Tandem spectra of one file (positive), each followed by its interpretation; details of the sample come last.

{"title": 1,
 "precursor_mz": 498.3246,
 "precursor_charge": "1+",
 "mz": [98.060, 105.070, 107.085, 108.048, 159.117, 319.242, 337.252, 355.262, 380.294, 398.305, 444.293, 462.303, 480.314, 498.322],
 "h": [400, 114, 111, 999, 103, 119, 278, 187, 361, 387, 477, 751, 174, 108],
 "assignment": ["C5H8NO+", "C8H9+", "C8H11+", "C3H10NOS+", "C12H15+", "C24H31+", "C24H33O+", "C24H35O2+", "C26H38NO+", "C26H40NO2+", "C27H42NO2S+ loss of 3 H2O", "C27H44NO3S+ loss of 2 H2O", "C27H46NO4S+ loss of H2O", "C27H48NO5S+ precursor"]}
Call: The ion is C27H48NO5S+. Class: Steroids and steroid derivatives. Eluted at 298 s.

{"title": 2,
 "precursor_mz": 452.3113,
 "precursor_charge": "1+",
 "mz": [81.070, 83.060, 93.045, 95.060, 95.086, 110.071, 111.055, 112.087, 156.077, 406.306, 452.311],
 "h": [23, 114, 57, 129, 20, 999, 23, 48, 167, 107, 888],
 "assignment": ["", "C4H7N2+", "C5H5N2+", "C5H7N2+", "", "C5H8N3+", "", "C5H10N3+", "C6H10N3O2+", "C23H40N3O3+ loss of CH2O2", "C24H42N3O5+ precursor"]}
Call: C24H42N3O5+; most likely C24H41N3O5 as [M+H]+. No structure assigned. Class: Carboxylic acids and derivatives. Eluted at 300 s.
Possible structures for C24H41N3O5 [M+H]+ (probability): O=C(O)CCCCCCCCCCCCCCCCC(=O)NC(Cc1cnc[nH]1)C(=O)O (in silico), p=0.09; O=C(CCCCCCCC1OC1CCCCCCCCO)NC(Cc1cnc[nH]1)C(=O)O (in silico), p=0.05; not listed, p=0.86

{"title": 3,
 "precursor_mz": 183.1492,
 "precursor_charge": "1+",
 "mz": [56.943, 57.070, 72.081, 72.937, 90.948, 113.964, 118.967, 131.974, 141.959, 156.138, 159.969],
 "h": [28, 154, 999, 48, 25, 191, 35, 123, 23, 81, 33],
 "assignment": ["", "C4H9+", "C4H10N+", "", "", "", "", "", "", "C9H18NO+ loss of HCN", ""]}
Call: C10H19N2O+; most likely C10H18N2O as [M+H]+. No structure assigned. Eluted at 301 s.

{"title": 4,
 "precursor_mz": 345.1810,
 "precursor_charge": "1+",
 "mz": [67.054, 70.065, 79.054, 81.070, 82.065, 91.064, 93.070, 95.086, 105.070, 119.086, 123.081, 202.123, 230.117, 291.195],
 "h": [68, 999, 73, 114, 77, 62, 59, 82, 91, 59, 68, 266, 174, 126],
 "assignment": ["C5H7+", "C4H8N+", "C6H7+", "C6H9+", "C5H8N+", "", "C7H9+", "C7H11+", "C8H9+", "C9H11+", "C8H11O+", "C13H16NO+", "C14H16NO2+", ""]}
Call: C19H25N2O4+; most likely C19H24N2O4 as [M+H]+. No structure assigned. Eluted at 301 s.
Possible structures for C19H24N2O4 [M+H]+ (probability): O=C(O)C1CCCN1C(=O)C1CCCN1C(=O)CCc1ccccc1 (in silico), p=0.15; not listed, p=0.85

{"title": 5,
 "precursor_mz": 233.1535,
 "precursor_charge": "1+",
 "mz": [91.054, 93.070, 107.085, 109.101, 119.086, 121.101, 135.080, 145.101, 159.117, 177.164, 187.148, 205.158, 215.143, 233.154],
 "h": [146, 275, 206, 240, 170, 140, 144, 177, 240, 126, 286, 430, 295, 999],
 "assignment": ["C7H7+", "C7H9+", "C8H11+", "C8H13+", "C9H11+", "C9H13+", "C9H11O+ loss of C6H10O", "C11H13+ loss of C4H8O2", "C12H15+ loss of C3H6O2", "C13H21+ loss of C2O2", "C14H19+ loss of CH2O2", "C14H21O+ loss of CO", "C15H19O+ loss of H2O", "C15H21O2+ precursor"]}
Call: The ion is C15H21O2+. Eluted at 303 s.
Possible structures for C15H20O2 [M+H]+ (probability): Isovelleral, CC1(C)CC2C=C(C=O)C3(C=O)CC3(C)C2C1, p=0.30; not listed, p=0.70

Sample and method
Source: Mus musculus
Acquired on: Q Exactive
Extract: 70% methanol
Genotype: Baat knockout
Material: feces
Project: BAAT knockout mouse metabolome
